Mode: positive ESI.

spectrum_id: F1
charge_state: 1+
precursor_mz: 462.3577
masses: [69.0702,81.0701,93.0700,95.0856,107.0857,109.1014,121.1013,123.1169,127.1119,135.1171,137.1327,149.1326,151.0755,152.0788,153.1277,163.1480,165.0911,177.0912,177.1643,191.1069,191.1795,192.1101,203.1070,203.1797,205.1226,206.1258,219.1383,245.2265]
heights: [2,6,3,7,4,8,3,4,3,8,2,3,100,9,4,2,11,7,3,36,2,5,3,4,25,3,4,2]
ann: [null,"C6H9+",null,"C7H11+",null,"C8H13+",null,null,null,"C10H15+",null,null,"C9H11O2+",null,"C10H17O+",null,"C10H13O2+","C11H13O2+",null,"C12H15O2+",null,null,null,null,"C13H17O2+",null,"C14H19O2+",null]
Call: Ion C28H48NO4+, likely [M+NH4]+ of C28H44O4; structure open. tR 354 s.

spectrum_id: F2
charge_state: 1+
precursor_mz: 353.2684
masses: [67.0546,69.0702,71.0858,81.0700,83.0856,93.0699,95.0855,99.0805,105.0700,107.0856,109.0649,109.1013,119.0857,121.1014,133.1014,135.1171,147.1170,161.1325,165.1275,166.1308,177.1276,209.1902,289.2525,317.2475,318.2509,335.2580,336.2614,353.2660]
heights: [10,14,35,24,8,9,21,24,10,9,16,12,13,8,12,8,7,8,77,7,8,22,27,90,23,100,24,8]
ann: ["C5H7+","C5H9+","C5H11+","C6H9+","C6H11+","C7H9+","C7H11+","C6H11O+","C8H9+","C8H11+","C7H9O+","C8H13+","C9H11+","C9H13+","C10H13+","C10H15+","C11H15+","C12H17+","C11H17O+",null,"C12H17O+","C14H25O+","C20H33O+","C21H33O2+",null,"C21H35O3+",null,"C21H37O4+ (precursor)"]
Call: Ion C21H37O4+, likely [M+H]+ of C21H36O4; structure open. tR 345 s.

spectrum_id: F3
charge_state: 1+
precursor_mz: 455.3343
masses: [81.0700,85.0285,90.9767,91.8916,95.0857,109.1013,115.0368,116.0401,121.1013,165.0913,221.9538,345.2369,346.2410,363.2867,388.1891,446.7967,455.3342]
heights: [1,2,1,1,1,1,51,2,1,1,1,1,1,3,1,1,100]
ann: [null,null,null,null,null,null,"C3H8NaO3+",null,null,null,null,null,null,"C21H40NaO3+",null,null,"C24H48NaO6+ (precursor)"]
Call: Ion C24H48NaO6+, likely [M+Na]+ of C24H48O6; structure open. tR 358 s.

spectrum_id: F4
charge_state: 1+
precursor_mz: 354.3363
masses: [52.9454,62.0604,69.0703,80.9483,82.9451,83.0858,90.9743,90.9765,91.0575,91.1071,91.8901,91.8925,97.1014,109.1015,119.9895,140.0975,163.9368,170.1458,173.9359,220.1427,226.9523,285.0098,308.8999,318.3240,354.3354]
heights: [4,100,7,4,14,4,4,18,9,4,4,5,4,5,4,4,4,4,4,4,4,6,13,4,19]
ann: [null,"C2H8NO+","C5H9+",null,null,null,null,null,null,null,null,null,"C7H13+","C8H13+",null,null,null,null,null,null,null,null,null,null,"C22H44NO2+ (precursor)"]
Call: Lipid: NAE 20:1 (C22H43NO2, [M+H]+). tR 413 s.

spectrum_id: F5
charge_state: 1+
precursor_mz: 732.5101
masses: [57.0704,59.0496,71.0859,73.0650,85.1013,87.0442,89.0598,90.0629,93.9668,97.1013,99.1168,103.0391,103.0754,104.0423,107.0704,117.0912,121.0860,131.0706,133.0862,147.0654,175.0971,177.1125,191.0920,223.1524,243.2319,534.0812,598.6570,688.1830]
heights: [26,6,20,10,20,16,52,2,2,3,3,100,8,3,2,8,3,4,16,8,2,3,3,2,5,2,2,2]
ann: ["C4H9+","C3H7O+","C5H11+","C4H9O+","C6H13+","C4H7O2+","C4H9O2+",null,null,null,null,"C4H7O3+","C5H11O2+",null,null,"C6H13O2+",null,"C6H11O3+","C6H13O3+","C6H11O4+",null,null,null,null,"C15H31O2+",null,null,null]
Call: Ion C35H74NO14+, likely [M+NH4]+ of C35H70O14; structure open. tR 339 s.
Possible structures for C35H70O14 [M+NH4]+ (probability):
  CCCCCCCCCCCOCCOCCOCCOCCOCCOCCOCCOCCOCCOCCOCCOCC(=O)O (in silico): 0.16
  CCCCCCCOCCOCCOCCOCCOCCOCCOCCOCCOCCOCCOCCOCC(=O)OC(C)(C)C: 0.05
  CCCCCCCCCCOCCOCCOCCOCCOCCOCCOCCOCCOCCOCCOCCOCC(=O)OC: 0.04
  not listed: 0.75

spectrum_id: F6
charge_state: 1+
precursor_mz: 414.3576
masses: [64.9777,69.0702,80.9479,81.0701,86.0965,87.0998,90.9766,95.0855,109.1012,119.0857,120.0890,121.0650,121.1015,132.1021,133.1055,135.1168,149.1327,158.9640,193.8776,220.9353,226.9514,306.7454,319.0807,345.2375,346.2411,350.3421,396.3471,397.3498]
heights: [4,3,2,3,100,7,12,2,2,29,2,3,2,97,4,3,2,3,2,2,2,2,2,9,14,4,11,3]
ann: [null,"C5H9+",null,"C6H9+","C5H12N+",null,null,"C7H11+","C8H13+",null,null,null,"C9H13+","C6H14NO2+",null,"C10H15+","C11H17+",null,null,null,null,null,null,null,null,"C23H44NO+","C24H46NO3+",null]
Call: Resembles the [M+H]+ spectrum of 3-hydroxyhexadecanoyl leucine (CCCCCCCCCCCCCC(O)CC(=O)NC(CC(C)C)C(=O)O, m/z 386.3265); the precursor differs by +C2H4. (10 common, 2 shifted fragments) Likely C24H47NO4, observed as [M+H]+. The link is tentative. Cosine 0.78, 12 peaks. tR 360 s.

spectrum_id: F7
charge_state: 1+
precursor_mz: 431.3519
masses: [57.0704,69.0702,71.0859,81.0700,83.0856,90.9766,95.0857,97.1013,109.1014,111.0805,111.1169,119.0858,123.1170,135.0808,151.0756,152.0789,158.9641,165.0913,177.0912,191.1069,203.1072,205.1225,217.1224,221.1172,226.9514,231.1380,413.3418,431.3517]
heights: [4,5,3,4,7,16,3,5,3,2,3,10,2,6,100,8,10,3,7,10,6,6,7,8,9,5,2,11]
ann: [null,"C5H9+",null,"C6H9+","C6H11+",null,null,"C7H13+",null,null,null,"C9H11+",null,"C9H11O+","C9H11O2+",null,null,null,"C11H13O2+","C12H15O2+","C13H15O2+","C13H17O2+","C14H17O2+","C13H17O3+",null,"C15H19O2+",null,"C28H47O3+ (precursor)"]
Call: Ion formula C28H47O3+; adduct and structure open. tR 370 s.

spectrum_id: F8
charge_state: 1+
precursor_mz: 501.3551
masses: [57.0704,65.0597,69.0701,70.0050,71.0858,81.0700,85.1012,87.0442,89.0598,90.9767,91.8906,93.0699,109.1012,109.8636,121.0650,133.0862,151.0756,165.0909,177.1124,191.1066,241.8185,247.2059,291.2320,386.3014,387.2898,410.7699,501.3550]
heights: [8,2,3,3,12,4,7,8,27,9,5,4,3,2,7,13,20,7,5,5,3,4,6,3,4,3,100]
ann: ["C4H9+",null,"C5H9+",null,"C5H11+","C6H9+","C6H13+","C4H7O2+",null,null,null,"C7H9+","C8H13+",null,"C8H9O+",null,"C9H11O2+","C10H13O2+",null,"C12H15O2+",null,"C17H27O+","C19H31O2+",null,"C25H39O3+",null,"C29H50NaO5+ (precursor)"]
Call: Ion C29H50NaO5+, likely [M+Na]+ of C29H50O5; structure open. Another ion of the same compound would help confirm this. tR 337 s.

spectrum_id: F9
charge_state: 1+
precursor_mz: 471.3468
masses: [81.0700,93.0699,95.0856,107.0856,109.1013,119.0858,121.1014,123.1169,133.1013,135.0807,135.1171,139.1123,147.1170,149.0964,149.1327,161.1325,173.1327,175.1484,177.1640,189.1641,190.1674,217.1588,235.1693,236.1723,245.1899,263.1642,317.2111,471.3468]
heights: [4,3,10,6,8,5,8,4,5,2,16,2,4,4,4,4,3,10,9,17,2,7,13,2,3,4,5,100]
ann: ["C6H9+","C7H9+","C7H11+","C8H11+","C8H13+","C9H11+","C9H13+","C9H15+","C10H13+","C9H11O+","C10H15+","C9H15O+","C11H15+","C10H13O+","C11H17+","C12H17+","C13H17+","C13H19+","C13H21+","C14H21+",null,"C15H21O+","C15H23O2+",null,"C17H25O+","C16H23O3+","C20H29O3+","C30H47O4+ (precursor)"]
Call: Putatively enoxolone (C30H46O4, [M+H]+): CC1(C(=O)O)CCC2(C)CCC3(C)C(=CC(=O)C4C5(C)CCC(O)C(C)(C)C5CCC43C)C2C1 The isomer CC1(C(=O)O)CCC2(C)CCC3(C)C(=C2C1)CC(=O)C1C2(C)CCC(O)C(C)(C)C2CCC13C fits about as well. tR 351 s.

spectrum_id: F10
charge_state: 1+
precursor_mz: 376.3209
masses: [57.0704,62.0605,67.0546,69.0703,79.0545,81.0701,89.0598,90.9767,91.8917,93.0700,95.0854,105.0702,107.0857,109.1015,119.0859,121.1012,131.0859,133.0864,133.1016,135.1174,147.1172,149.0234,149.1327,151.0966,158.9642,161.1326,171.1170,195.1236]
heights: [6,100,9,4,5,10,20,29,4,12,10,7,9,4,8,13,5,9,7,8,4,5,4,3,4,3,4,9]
ann: ["C4H9+","C2H8NO+","C5H7+",null,"C6H7+","C6H9+",null,null,null,"C7H9+","C7H11+","C8H9+","C8H11+","C8H13+","C9H11+","C9H13+","C10H11+",null,"C10H13+","C10H15+","C11H15+",null,null,null,null,null,null,null]
Call: N-acylethanolamine; NAE 22:4; C24H41NO2; [M+H]+. Double-bond position and branching are not determined. tR 382 s.

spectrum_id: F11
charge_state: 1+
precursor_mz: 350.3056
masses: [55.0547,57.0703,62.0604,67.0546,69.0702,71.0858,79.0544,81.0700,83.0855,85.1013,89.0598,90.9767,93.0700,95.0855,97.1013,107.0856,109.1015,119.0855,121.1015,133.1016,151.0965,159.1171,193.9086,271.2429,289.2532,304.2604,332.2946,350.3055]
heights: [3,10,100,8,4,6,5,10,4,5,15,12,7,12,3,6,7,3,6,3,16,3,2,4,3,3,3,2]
ann: [null,"C4H9+","C2H8NO+","C5H7+",null,"C5H11+","C6H7+","C6H9+",null,"C6H13+",null,null,"C7H9+","C7H11+",null,"C8H11+","C8H13+",null,"C9H13+",null,null,null,null,null,null,null,null,"C22H40NO2+ (precursor)"]
Call: [M+H]+ of NAE 20:3, C22H39NO2 (rule-based lipid annotation). tR 369 s.

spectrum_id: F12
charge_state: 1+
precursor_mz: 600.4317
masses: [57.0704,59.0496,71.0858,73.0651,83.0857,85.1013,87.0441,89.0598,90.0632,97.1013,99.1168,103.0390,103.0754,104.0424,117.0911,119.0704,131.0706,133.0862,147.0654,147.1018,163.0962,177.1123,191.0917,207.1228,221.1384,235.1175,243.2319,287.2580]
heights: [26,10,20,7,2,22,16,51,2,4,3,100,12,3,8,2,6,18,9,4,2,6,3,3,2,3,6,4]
ann: ["C4H9+","C3H7O+","C5H11+","C4H9O+",null,"C6H13+","C4H7O2+","C4H9O2+",null,null,null,"C4H7O3+","C5H11O2+",null,"C6H13O2+",null,"C6H11O3+","C6H13O3+","C6H11O4+","C7H15O3+",null,"C8H17O4+",null,null,null,null,"C15H31O2+","C17H35O3+"]
Call: Ion C29H62NO11+, likely [M+NH4]+ of C29H58O11; structure open. tR 342 s.
Possible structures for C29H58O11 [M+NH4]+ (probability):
  CCCCCCCCCCCOCCOCCOCCOCCOCCOCCOCCOCCOCC(=O)O (in silico): 0.19
  not listed: 0.81

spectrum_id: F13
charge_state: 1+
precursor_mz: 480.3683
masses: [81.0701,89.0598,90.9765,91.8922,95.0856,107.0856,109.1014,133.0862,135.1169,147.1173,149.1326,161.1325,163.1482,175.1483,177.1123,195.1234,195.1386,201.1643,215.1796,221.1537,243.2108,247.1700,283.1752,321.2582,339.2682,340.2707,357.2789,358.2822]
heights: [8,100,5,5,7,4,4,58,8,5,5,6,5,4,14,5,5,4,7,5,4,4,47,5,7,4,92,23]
ann: ["C6H9+",null,null,null,"C7H11+",null,"C8H13+",null,"C10H15+","C11H15+","C11H17+","C12H17+","C12H19+",null,null,"C8H19O5+","C12H19O2+",null,"C16H23+","C14H21O2+",null,"C16H23O2+",null,null,null,null,null,null]
Call: Ion C28H50NO5+, likely [M+NH4]+ of C28H46O5; structure open. tR 374 s.
Possible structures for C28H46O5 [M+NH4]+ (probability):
  CC(CCC(=O)OCC=CCO)C1CCC2C3CCC4CC(O)CCC4(C)C3CC(O)C12C: 0.25
  CC(CCC(=O)OCC=CCO)C1CCC2C3C(O)CC4CC(O)CCC4(C)C3CCC12C: 0.10
  CC(CCC(=O)OCC=CCO)C1CCC2C3CC(O)C4CC(O)CCC4(C)C3CCC12C: 0.08
  not listed: 0.57

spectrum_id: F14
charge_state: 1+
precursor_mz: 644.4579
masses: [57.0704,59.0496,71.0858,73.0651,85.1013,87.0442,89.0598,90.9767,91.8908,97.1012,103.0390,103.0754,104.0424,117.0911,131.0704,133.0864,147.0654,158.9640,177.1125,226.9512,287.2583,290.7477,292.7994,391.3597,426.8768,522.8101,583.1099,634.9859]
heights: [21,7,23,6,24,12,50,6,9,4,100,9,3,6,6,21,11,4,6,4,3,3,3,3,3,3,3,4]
ann: ["C4H9+","C3H7O+","C5H11+","C4H9O+","C6H13+","C4H7O2+","C4H9O2+",null,null,"C7H13+","C4H7O3+","C5H11O2+",null,"C6H13O2+","C6H11O3+","C6H13O3+","C6H11O4+",null,"C8H17O4+",null,null,null,null,null,null,null,null,null]
Call: Ion C31H66NO12+, likely [M+NH4]+ of C31H62O12; structure open. Likely class: Carboxylic acids and derivatives. tR 342 s.
Possible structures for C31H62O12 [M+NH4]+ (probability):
  CCCCCCCCCCCOCCOCCOCCOCCOCCOCCOCCOCCOCCOCC(=O)O: 0.49
  not listed: 0.51

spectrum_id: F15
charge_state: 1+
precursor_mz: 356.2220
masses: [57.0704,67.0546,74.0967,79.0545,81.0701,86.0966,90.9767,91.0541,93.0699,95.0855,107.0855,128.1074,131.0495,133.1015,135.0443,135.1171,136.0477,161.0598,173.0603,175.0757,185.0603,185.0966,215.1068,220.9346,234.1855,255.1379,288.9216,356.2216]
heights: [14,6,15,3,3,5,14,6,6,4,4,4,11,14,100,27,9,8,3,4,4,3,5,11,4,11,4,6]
ann: ["C4H9+","C5H7+","C4H12N+",null,null,"C5H12N+",null,"C7H7+","C7H9+",null,"C8H11+",null,"C9H7O+","C10H13+","C8H7O2+","C10H15+",null,"C10H9O2+",null,"C11H11O2+",null,null,"C14H15O2+",null,null,"C17H19O2+",null,"C22H30NO3+ (precursor)"]
Call: Ion formula C22H30NO3+; adduct and structure open. Likely class: Benzodioxoles. tR 342 s.

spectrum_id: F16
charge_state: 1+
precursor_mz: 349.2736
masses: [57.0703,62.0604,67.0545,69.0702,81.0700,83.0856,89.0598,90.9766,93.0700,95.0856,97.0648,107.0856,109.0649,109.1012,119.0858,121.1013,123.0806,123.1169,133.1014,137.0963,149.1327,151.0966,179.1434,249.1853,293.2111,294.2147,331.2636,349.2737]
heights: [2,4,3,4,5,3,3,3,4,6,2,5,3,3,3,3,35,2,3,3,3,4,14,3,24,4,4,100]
ann: ["C4H9+",null,"C5H7+","C5H9+","C6H9+","C6H11+",null,null,"C7H9+","C7H11+","C6H9O+","C8H11+","C7H9O+","C8H13+","C9H11+","C9H13+","C8H11O+","C9H15+","C10H13+","C9H13O+","C11H17+",null,"C12H19O+","C16H25O2+","C18H29O3+",null,"C22H35O2+","C22H37O3+ (precursor)"]
Call: Ion formula C22H37O3+; adduct and structure open. tR 358 s.

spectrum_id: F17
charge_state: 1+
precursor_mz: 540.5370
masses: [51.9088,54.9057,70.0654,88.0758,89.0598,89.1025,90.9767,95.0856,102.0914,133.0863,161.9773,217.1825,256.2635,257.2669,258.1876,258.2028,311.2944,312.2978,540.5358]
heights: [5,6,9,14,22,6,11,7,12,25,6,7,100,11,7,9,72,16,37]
ann: [null,null,"C4H8N+","C4H10NO+",null,null,null,"C7H11+","C5H12NO+",null,null,null,"C16H34NO+",null,null,null,"C20H39O2+",null,"C34H70NO3+ (precursor)"]
Call: Ion formula C34H70NO3+; adduct and structure open. tR 441 s.

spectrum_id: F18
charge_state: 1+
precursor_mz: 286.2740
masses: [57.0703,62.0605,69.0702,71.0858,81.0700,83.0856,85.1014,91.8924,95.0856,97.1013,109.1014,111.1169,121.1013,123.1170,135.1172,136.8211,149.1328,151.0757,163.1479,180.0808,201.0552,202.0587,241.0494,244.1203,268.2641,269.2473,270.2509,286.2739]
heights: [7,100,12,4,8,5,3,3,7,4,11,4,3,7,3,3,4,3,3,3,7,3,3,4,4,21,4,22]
ann: ["C4H9+","C2H8NO+","C5H9+","C5H11+","C6H9+","C6H11+",null,null,"C7H11+",null,"C8H13+","C8H15+",null,"C9H15+",null,null,"C11H17+",null,null,null,null,null,null,null,"C17H34NO+","C17H33O2+",null,"C17H36NO2+ (precursor)"]
Call: Fragments are those of a N-acylethanolamine. Mass fits NAE 15:0, C17H35NO2, as [M+H]+. tR 347 s.

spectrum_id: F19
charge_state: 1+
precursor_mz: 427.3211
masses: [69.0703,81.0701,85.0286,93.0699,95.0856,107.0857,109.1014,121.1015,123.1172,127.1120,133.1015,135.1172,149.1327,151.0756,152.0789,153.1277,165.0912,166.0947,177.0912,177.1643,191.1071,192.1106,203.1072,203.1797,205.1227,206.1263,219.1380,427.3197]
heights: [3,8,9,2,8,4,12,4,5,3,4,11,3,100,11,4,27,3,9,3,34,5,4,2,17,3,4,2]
ann: [null,"C6H9+","C4H5O2+",null,"C7H11+",null,"C8H13+",null,"C9H15+",null,null,"C10H15+",null,"C9H11O2+",null,"C10H17O+","C10H13O2+",null,"C11H13O2+",null,"C12H15O2+",null,null,null,"C13H17O2+",null,"C14H19O2+","C28H43O3+ (precursor)"]
Call: Ion formula C28H43O3+; adduct and structure open. tR 353 s.

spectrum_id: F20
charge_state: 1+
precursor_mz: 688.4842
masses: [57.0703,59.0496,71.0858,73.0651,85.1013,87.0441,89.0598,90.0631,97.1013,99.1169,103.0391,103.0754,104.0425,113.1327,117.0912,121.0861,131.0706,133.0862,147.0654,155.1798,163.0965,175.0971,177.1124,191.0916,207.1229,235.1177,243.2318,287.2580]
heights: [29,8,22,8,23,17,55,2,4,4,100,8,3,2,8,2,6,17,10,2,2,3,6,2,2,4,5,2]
ann: ["C4H9+","C3H7O+","C5H11+","C4H9O+","C6H13+","C4H7O2+","C4H9O2+",null,null,null,"C4H7O3+","C5H11O2+",null,null,"C6H13O2+",null,"C6H11O3+","C6H13O3+","C6H11O4+",null,null,null,"C8H17O4+",null,null,null,"C15H31O2+",null]
Call: Ion C33H70NO13+, likely [M+NH4]+ of C33H66O13; structure open. tR 340 s.
Possible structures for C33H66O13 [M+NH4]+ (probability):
  CCCCCCCCCCCOCCOCCOCCOCCOCCOCCOCCOCCOCCOCCOCC(=O)O (in silico): 0.19
  not listed: 0.81

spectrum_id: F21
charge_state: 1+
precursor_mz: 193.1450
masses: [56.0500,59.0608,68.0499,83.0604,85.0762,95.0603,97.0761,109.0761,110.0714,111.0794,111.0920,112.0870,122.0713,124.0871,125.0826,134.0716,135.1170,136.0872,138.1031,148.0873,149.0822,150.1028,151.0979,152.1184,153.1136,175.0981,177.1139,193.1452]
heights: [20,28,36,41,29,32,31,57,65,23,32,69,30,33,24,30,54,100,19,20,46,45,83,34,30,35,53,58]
ann: ["C3H6N+","C2H7N2+","C4H6N+","C4H7N2+","C4H9N2+","C5H7N2+","C5H9N2+","C6H9N2+","C5H8N3+",null,"C6H11N2+","C5H10N3+","C6H8N3+","C6H10N3+","C5H9N4+","C7H8N3+",null,"C7H10N3+","C7H12N3+","C8H10N3+","C7H9N4+","C8H12N3+","C7H11N4+","C8H14N3+","C7H13N4+",null,null,"C10H17N4+ (precursor)"]
Call: Ion formula C10H17N4+; adduct and structure open. Another ion of the same compound would help confirm this. tR 478 s.

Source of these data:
Source: Homo sapiens
Mass spectrometer: Q Exactive
Study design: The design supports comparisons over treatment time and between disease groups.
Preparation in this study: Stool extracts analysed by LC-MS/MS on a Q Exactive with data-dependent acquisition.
Run details: clinical group: inflammatory bowel disease; time: week 1; material: feces
Study: Untargeted Metabolomics Samples UCSD
Accession: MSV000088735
